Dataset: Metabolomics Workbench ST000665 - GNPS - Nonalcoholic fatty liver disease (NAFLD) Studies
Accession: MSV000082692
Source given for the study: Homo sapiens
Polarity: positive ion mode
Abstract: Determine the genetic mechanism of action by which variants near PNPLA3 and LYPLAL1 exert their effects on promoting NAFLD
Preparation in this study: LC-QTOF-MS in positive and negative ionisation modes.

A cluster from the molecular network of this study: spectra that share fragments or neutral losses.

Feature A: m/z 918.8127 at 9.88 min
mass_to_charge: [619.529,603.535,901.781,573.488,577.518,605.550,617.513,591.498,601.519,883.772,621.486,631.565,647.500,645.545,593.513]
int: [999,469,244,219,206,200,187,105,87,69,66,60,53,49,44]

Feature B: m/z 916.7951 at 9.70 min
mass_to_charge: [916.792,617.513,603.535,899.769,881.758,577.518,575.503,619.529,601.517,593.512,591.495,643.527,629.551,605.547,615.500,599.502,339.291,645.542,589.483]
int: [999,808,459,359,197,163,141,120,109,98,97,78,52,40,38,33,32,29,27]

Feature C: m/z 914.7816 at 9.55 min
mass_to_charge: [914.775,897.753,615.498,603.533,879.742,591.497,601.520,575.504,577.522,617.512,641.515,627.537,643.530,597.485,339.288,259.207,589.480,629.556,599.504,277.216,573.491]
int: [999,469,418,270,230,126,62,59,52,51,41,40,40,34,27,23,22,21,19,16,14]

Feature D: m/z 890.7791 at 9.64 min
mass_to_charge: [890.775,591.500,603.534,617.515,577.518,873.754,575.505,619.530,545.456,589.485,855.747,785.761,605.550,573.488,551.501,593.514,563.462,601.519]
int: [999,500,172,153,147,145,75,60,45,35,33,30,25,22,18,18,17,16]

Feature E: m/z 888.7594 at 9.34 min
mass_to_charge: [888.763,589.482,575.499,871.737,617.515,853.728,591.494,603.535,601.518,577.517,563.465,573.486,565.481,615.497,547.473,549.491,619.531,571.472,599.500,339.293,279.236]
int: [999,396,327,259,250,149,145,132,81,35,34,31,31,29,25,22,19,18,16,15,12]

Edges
E to B: +28.036, +C2H4
C to B: +2.014, +H2
D to B: +26.016, +C2H2
B to A: +2.018, +H2

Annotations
E: Likely formula C55H98O7 ([M+NH4]+, ion C55H102NO7+).
B: Peaks explained: 899.769 C57H103O7+, 881.758 C57H101O6+, 617.513 C39H69O5+, 603.535 C39H71O4+, 577.518 C37H69O4+, 575.503 C37H67O4+. Likely formula C57H102O7 ([M+NH4]+, ion C57H106NO7+). Class: Glycerolipids.
C: Level 3: C57H100O7 | [M+NH4]+ | TG 54:5;O or isomer.
D: Level 3: C55H100O7 | [M+NH4]+ | TG 52:3;O or isomer.
A: Ion formula C57H108NO7+; adduct and structure open. Class: Glycerolipids.
